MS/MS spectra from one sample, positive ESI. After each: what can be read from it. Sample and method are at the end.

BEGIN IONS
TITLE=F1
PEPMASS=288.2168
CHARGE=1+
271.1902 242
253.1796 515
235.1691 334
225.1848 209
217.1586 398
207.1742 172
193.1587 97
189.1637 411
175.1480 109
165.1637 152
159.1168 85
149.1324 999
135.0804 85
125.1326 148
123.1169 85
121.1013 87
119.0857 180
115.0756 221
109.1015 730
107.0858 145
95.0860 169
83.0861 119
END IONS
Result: Likely formula C15H26O4 ([M+NH4]+, ion C15H30NO4+). (p = 0.98). RT = 7.7 min.
Peak formulas, by exact mass: 271.1902 = C15H27O4+ loss of NH3; 253.1796 = C15H25O3+ loss of H2O + NH3; 235.1691 = C15H23O2+ loss of 2 H2O + NH3; 225.1848 = C14H25O2+ loss of CH5NO2; 217.1586 = C15H21O+ loss of H9NO3; 207.1742 = C14H23O+ loss of CH7NO3; 193.1587 = C13H21O+ loss of C2H9NO3; 189.1637 = C14H21+ loss of CH9NO4; 175.1480 = C13H19+; 165.1637 = C12H21+; 159.1168 = C12H15+; 149.1324 = C11H17+; 135.0804 = C9H11O+; 125.1326 = C9H17+; 123.1169 = C9H15+; 121.1013 = C9H13+; 119.0857 = C9H11+; 115.0756 = C6H11O2+; 109.1015 = C8H13+; 107.0858 = C8H11+; 95.0860 = C7H11+; 83.0861 = C6H11+

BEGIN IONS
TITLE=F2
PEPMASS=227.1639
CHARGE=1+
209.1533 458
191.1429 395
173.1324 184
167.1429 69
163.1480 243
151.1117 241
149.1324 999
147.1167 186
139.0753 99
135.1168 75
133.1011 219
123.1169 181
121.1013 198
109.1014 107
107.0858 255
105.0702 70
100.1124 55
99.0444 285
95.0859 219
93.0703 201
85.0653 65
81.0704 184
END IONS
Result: Composition C13H23O3+; not identified further. (p = 1.00). RT = 7.6 min.
Peak formulas, by exact mass: 209.1533 = C13H21O2+ loss of H2O; 191.1429 = C13H19O+ loss of 2 H2O; 173.1324 = C13H17+ loss of 3 H2O; 167.1429 = C11H19O+ loss of C2H4O2; 163.1480 = C12H19+ loss of CH2O2 + H2O; 151.1117 = C10H15O+ loss of C3H8O2; 149.1324 = C11H17+ loss of C2H6O3; 147.1167 = C11H15+ loss of C2H8O3; 139.0753 = C8H11O2+ loss of C5H12O; 135.1168 = C10H15+ loss of C3H8O3; 133.1011 = C10H13+ loss of C3H10O3; 123.1169 = C9H15+; 121.1013 = C9H13+; 109.1014 = C8H13+; 107.0858 = C8H11+; 105.0702 = C8H9+; 99.0444 = C5H7O2+; 95.0859 = C7H11+; 93.0703 = C7H9+; 85.0653 = C5H9O+; 81.0704 = C6H9+

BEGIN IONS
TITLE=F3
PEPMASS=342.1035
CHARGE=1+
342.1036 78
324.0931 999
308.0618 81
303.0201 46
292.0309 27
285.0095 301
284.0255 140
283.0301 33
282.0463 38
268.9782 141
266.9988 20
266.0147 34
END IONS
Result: No confident match or formula. RT = 7.7 min

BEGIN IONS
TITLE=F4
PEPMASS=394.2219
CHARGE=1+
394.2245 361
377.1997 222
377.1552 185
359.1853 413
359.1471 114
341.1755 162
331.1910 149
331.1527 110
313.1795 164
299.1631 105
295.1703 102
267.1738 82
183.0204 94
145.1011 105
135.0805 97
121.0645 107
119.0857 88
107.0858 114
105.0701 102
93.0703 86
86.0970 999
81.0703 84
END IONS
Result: Composition C21H32NO6+; not identified further. (p = 0.91). RT = 7.6 min.
Peak formulas, by exact mass: 394.2245 = C21H32NO6+ (precursor); 359.1853 = C21H27O5+ loss of H2O + NH3; 341.1755 = C21H25O4+ loss of 2 H2O + NH3; 331.1910 = C20H27O4+ loss of CH5NO2; 313.1795 = C20H25O3+ loss of CH7NO3; 295.1703 = C20H23O2+ loss of CH9NO4; 267.1738 = C19H23O+; 145.1011 = C11H13+; 135.0805 = C9H11O+; 121.0645 = C8H9O+; 119.0857 = C9H11+; 107.0858 = C8H11+; 105.0701 = C8H9+; 93.0703 = C7H9+; 81.0703 = C6H9+

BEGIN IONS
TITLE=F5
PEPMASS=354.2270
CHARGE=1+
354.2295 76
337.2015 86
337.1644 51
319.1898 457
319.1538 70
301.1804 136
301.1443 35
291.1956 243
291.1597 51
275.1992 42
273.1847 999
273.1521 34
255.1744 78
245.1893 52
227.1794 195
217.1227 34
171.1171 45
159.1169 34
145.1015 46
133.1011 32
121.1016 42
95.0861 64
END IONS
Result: Likely formula C19H28O5 ([M+NH4]+, ion C19H32NO5+). (p = 0.99). RT = 7.8 min.
Peak formulas, by exact mass: 354.2295 = C19H32NO5+ (precursor); 337.2015 = C19H29O5+ loss of NH3; 319.1898 = C19H27O4+ loss of H2O + NH3; 301.1804 = C19H25O3+ loss of 2 H2O + NH3; 291.1956 = C18H27O3+ loss of CH5NO2; 291.1597 = C17H23O4+ loss of C2H9NO; 273.1847 = C18H25O2+ loss of CH7NO3; 255.1744 = C18H23O+ loss of CH9NO4; 227.1794 = C17H23+; 171.1171 = C13H15+; 145.1015 = C11H13+; 121.1016 = C9H13+; 95.0861 = C7H11+

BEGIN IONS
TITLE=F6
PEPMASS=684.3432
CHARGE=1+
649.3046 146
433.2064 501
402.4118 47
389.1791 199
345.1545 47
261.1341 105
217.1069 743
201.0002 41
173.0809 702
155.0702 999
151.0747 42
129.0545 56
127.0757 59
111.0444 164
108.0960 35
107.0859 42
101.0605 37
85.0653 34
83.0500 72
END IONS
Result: Likely formula C30H50O16 ([M+NH4]+, ion C30H54NO16+). (p = 0.94). RT = 7.5 min.
Peak formulas, by exact mass: 433.2064 = C20H33O10+; 345.1545 = C16H25O8+; 261.1341 = C12H21O6+; 217.1069 = C10H17O5+; 173.0809 = C8H13O4+; 155.0702 = C8H11O3+; 151.0747 = C9H11O2+; 129.0545 = C6H9O3+; 127.0757 = C7H11O2+; 111.0444 = C6H7O2+; 107.0859 = C8H11+; 83.0500 = C5H7O+

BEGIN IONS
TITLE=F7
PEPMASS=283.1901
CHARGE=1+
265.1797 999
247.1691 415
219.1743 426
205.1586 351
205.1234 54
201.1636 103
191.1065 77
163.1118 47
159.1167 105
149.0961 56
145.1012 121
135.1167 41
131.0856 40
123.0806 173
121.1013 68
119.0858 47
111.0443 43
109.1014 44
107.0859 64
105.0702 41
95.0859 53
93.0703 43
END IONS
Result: Likely formula C16H26O4 ([M+H]+, ion C16H27O4+). (p = 0.98). RT = 7.6 min.
Peak formulas, by exact mass: 265.1797 = C16H25O3+ loss of H2O; 247.1691 = C16H23O2+ loss of 2 H2O; 219.1743 = C15H23O+ loss of CH2O2 + H2O; 205.1586 = C14H21O+ loss of C2H6O3; 205.1234 = C13H17O2+ loss of C3H10O2; 201.1636 = C15H21+ loss of CH6O4; 163.1118 = C11H15O+; 149.0961 = C10H13O+; 145.1012 = C11H13+; 135.1167 = C10H15+; 131.0856 = C10H11+; 123.0806 = C8H11O+; 121.1013 = C9H13+; 119.0858 = C9H11+; 111.0443 = C6H7O2+; 109.1014 = C8H13+; 107.0859 = C8H11+; 105.0702 = C8H9+; 95.0859 = C7H11+; 93.0703 = C7H9+

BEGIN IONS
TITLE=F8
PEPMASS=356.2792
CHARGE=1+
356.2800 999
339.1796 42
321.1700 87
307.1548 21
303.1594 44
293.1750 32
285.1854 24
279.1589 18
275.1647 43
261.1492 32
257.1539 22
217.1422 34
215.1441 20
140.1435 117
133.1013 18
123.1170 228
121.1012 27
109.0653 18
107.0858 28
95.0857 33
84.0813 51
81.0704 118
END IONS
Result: Likely formula C20H37NO4 ([M+H]+, ion C20H38NO4+). (p = 0.96). RT = 7.6 min.
Peak formulas, by exact mass: 356.2800 = C20H38NO4+ (precursor); 140.1435 = C9H18N+; 133.1013 = C10H13+; 123.1170 = C9H15+; 121.1012 = C9H13+; 109.0653 = C7H9O+; 107.0858 = C8H11+; 95.0857 = C7H11+; 84.0813 = C5H10N+; 81.0704 = C6H9+

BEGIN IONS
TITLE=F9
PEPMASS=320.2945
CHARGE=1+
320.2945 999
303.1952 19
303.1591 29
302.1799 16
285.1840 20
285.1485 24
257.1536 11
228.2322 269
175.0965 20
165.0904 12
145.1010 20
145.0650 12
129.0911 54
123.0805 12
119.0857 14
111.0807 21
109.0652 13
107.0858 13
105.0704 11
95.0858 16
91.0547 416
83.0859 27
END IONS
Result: Composition C21H38NO+; not identified further. (p = 1.00). RT = 7.6 min.
Ranked candidates for C21H38NO [M]+: benzyl-(2-hydroxydodecyl)-dimethylazanium, CCCCCCCCCCC(O)C[N+](C)(C)Cc1ccccc1 18%; benzyl-(12-hydroxydodecyl)-dimethylazanium, C[N+](C)(CCCCCCCCCCCCO)Cc1ccccc1 12%; benzyl-(11-hydroxydodecyl)-dimethylazanium, CC(O)CCCCCCCCCC[N+](C)(C)Cc1ccccc1 5%; other 65%
Peak formulas, by exact mass: 320.2945 = C21H38NO+ (precursor); 228.2322 = C14H30NO+ loss of C7H8; 145.1010 = C11H13+; 111.0807 = C7H11O+; 91.0547 = C7H7+; 83.0859 = C6H11+

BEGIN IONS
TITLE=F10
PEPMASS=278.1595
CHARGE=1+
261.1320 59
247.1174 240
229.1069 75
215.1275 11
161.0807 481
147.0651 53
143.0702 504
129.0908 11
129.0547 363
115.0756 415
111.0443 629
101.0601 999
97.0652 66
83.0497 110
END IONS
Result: Composition C12H24NO6+; not identified further. (p = 1.00). RT = 7.6 min.
Peak formulas, by exact mass: 247.1174 = C11H19O6+ loss of CH5N; 229.1069 = C11H17O5+ loss of CH7NO; 161.0807 = C7H13O4+; 147.0651 = C6H11O4+; 143.0702 = C7H11O3+; 129.0547 = C6H9O3+; 115.0756 = C6H11O2+; 111.0443 = C6H7O2+; 101.0601 = C5H9O2+; 97.0652 = C6H9O+; 83.0497 = C5H7O+

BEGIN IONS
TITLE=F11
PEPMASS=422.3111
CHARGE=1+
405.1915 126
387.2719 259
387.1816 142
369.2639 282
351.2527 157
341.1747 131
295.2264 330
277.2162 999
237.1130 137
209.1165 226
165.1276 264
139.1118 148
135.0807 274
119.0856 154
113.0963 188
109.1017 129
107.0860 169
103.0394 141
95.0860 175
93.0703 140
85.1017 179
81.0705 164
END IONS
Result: Likely formula C21H40O7 ([M+NH4]+, ion C21H44NO7+). (p = 0.93). RT = 7.7 min.
Peak formulas, by exact mass: 369.2639 = C21H37O5+ loss of 2 H2O + NH3; 351.2527 = C21H35O4+ loss of H9NO3; 295.2264 = C18H31O3+; 277.2162 = C18H29O2+; 165.1276 = C11H17O+; 139.1118 = C9H15O+; 135.0807 = C9H11O+; 119.0856 = C9H11+; 113.0963 = C7H13O+; 109.1017 = C8H13+; 107.0860 = C8H11+; 103.0394 = C4H7O3+; 95.0860 = C7H11+; 93.0703 = C7H9+; 85.1017 = C6H13+; 81.0705 = C6H9+

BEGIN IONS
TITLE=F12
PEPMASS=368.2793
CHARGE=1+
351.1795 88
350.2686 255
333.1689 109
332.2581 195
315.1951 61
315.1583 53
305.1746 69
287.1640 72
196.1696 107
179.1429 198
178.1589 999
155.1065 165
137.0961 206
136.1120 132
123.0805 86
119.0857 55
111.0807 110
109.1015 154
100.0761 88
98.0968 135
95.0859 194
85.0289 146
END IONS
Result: Composition C21H38NO4+; not identified further. (p = 0.99). RT = 7.7 min.
Peak formulas, by exact mass: 350.2686 = C21H36NO3+ loss of H2O; 332.2581 = C21H34NO2+ loss of 2 H2O; 196.1696 = C12H22NO+; 179.1429 = C12H19O+; 178.1589 = C12H20N+; 155.1065 = C9H15O2+; 137.0961 = C9H13O+; 136.1120 = C9H14N+; 123.0805 = C8H11O+; 119.0857 = C9H11+; 111.0807 = C7H11O+; 109.1015 = C8H13+; 100.0761 = C5H10NO+; 98.0968 = C6H12N+; 95.0859 = C7H11+; 85.0289 = C4H5O2+

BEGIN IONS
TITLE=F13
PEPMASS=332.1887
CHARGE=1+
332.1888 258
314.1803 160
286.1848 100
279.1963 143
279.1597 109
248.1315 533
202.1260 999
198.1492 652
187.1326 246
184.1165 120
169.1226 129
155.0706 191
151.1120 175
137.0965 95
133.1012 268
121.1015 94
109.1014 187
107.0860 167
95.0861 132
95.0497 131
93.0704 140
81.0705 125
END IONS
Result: Likely formula C16H29NO4S ([M+H]+, ion C16H30NO4S+). (p = 0.83). RT = 7.7 min.
Peak formulas, by exact mass: 332.1888 = C16H30NO4S+ (precursor); 286.1848 = C15H28NO2S+ loss of CH2O2; 248.1315 = C11H22NO3S+ loss of C5H8O; 202.1260 = C10H20NOS+; 198.1492 = C11H20NO2+; 187.1326 = C10H19O3+; 184.1165 = C10H18NS+; 169.1226 = C10H17O2+; 155.0706 = C8H11O3+; 151.1120 = C10H15O+; 137.0965 = C9H13O+; 133.1012 = C10H13+; 121.1015 = C9H13+; 109.1014 = C8H13+; 107.0860 = C8H11+; 95.0861 = C7H11+; 95.0497 = C6H7O+; 93.0704 = C7H9+; 81.0705 = C6H9+

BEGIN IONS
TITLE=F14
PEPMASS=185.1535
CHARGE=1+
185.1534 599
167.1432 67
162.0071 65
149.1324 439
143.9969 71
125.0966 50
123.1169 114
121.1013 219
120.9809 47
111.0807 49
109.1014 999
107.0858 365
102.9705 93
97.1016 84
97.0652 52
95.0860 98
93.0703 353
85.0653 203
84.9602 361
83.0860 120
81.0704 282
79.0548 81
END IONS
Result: Likely formula C11H20O2 ([M+H]+, ion C11H21O2+). (p = 0.91). RT = 7.6 min.
Peak formulas, by exact mass: 185.1534 = C11H21O2+ (precursor); 167.1432 = C11H19O+ loss of H2O; 149.1324 = C11H17+ loss of 2 H2O; 125.0966 = C8H13O+ loss of C3H8O; 123.1169 = C9H15+ loss of C2H6O2; 121.1013 = C9H13+ loss of C2H8O2; 111.0807 = C7H11O+ loss of C4H10O; 109.1014 = C8H13+ loss of C3H8O2; 107.0858 = C8H11+ loss of C3H10O2; 97.1016 = C7H13+ loss of C4H8O2; 97.0652 = C6H9O+ loss of C5H12O; 95.0860 = C7H11+ loss of C4H10O2; 93.0703 = C7H9+ loss of C4H12O2; 85.0653 = C5H9O+; 83.0860 = C6H11+; 81.0704 = C6H9+; 79.0548 = C6H7+

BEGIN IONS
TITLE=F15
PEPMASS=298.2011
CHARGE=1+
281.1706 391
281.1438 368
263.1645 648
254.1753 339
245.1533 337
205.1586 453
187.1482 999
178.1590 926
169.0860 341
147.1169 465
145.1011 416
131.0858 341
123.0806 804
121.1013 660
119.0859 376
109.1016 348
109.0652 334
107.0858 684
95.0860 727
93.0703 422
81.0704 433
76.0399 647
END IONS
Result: Composition C16H28NO4+; not identified further. (p = 0.99). RT = 7.7 min.
Peak formulas, by exact mass: 263.1645 = C16H23O3+ loss of H2O + NH3; 254.1753 = C14H24NO3+ loss of C2H4O; 245.1533 = C16H21O2+ loss of 2 H2O + NH3; 205.1586 = C14H21O+ loss of C2H7NO3; 187.1482 = C14H19+; 178.1590 = C12H20N+; 169.0860 = C9H13O3+; 147.1169 = C11H15+; 145.1011 = C11H13+; 131.0858 = C10H11+; 123.0806 = C8H11O+; 121.1013 = C9H13+; 119.0859 = C9H11+; 109.1016 = C8H13+; 109.0652 = C7H9O+; 107.0858 = C8H11+; 95.0860 = C7H11+; 93.0703 = C7H9+; 81.0704 = C6H9+; 76.0399 = C2H6NO2+

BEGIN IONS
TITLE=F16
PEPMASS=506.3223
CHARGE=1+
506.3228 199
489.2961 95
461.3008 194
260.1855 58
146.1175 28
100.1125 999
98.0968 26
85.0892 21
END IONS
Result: Ion formula probably C27H44N3O6+. (p = 0.51). RT = 7.6 min.
Peak formulas, by exact mass: 506.3228 = C27H44N3O6+ (precursor); 489.2961 = C27H41N2O6+ loss of NH3; 461.3008 = C26H41N2O5+ loss of CH3NO; 260.1855 = C13H26NO4+; 100.1125 = C6H14N+

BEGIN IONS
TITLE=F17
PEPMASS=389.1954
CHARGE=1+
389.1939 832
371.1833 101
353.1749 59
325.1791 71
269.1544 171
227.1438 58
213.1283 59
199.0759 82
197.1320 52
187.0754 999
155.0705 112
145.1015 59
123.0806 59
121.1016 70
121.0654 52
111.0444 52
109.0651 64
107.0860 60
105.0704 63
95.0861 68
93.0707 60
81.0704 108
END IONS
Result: No annotation. RT = 7.5 min

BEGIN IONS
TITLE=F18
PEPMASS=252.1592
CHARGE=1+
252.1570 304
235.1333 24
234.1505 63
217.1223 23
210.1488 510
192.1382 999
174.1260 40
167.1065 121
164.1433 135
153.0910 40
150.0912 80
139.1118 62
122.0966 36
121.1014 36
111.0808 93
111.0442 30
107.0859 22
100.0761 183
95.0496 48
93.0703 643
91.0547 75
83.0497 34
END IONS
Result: Composition C14H22NO3+; not identified further. (p = 0.98). RT = 7.5 min.
Peak formulas, by exact mass: 252.1570 = C14H22NO3+ (precursor); 210.1488 = C12H20NO2+ loss of C2H2O; 192.1382 = C12H18NO+ loss of C2H4O2; 167.1065 = C10H15O2+ loss of C4H7NO; 164.1433 = C11H18N+ loss of C3H4O3; 153.0910 = C9H13O2+ loss of C5H9NO; 150.0912 = C9H12NO+; 139.1118 = C9H15O+; 111.0808 = C7H11O+; 100.0761 = C5H10NO+; 95.0496 = C6H7O+; 93.0703 = C7H9+; 91.0547 = C7H7+

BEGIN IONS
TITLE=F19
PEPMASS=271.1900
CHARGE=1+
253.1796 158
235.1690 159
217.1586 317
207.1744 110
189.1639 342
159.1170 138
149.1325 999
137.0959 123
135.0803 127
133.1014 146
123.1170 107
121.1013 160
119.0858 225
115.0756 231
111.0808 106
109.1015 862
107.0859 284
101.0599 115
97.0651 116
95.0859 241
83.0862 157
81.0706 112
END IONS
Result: Likely formula C15H26O4 ([M+H]+, ion C15H27O4+). (p = 0.92). RT = 7.8 min.
Peak formulas, by exact mass: 253.1796 = C15H25O3+ loss of H2O; 235.1690 = C15H23O2+ loss of 2 H2O; 217.1586 = C15H21O+ loss of 3 H2O; 207.1744 = C14H23O+ loss of CH2O2 + H2O; 189.1639 = C14H21+ loss of CH6O4; 159.1170 = C12H15+; 149.1325 = C11H17+; 137.0959 = C9H13O+; 135.0803 = C9H11O+; 133.1014 = C10H13+; 123.1170 = C9H15+; 121.1013 = C9H13+; 119.0858 = C9H11+; 115.0756 = C6H11O2+; 111.0808 = C7H11O+; 109.1015 = C8H13+; 107.0859 = C8H11+; 101.0599 = C5H9O2+; 97.0651 = C6H9O+; 95.0859 = C7H11+; 83.0862 = C6H11+; 81.0706 = C6H9+

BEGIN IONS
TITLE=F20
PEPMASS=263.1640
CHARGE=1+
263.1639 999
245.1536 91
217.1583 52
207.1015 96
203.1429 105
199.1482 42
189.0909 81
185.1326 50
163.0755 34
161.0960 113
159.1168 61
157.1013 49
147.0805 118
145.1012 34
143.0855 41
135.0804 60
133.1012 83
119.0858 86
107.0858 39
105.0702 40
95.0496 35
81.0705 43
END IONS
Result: Composition C16H23O3+; not identified further. (p = 1.00). RT = 7.6 min.
Peak formulas, by exact mass: 263.1639 = C16H23O3+ (precursor); 245.1536 = C16H21O2+ loss of H2O; 217.1583 = C15H21O+ loss of CH2O2; 207.1015 = C12H15O3+ loss of C4H8; 203.1429 = C14H19O+ loss of C2H4O2; 199.1482 = C15H19+ loss of CH2O2 + H2O; 189.0909 = C12H13O2+ loss of C4H10O; 185.1326 = C14H17+ loss of C2H6O3; 163.0755 = C10H11O2+; 161.0960 = C11H13O+; 159.1168 = C12H15+; 157.1013 = C12H13+; 147.0805 = C10H11O+; 145.1012 = C11H13+; 143.0855 = C11H11+; 135.0804 = C9H11O+; 133.1012 = C10H13+; 119.0858 = C9H11+; 107.0858 = C8H11+; 105.0702 = C8H9+; 95.0496 = C6H7O+; 81.0705 = C6H9+

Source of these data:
Source given for the study: environmental samples
Acquired on: Q Exactive
Run details: depth (m): 14; method: C18 reverse phase, Q Exactive; extract: solid phase extraction (PPL), methanol elution; setting: nearshore; material: seawater dissolved organic matter
Project: DOM samples from Aruba 2019
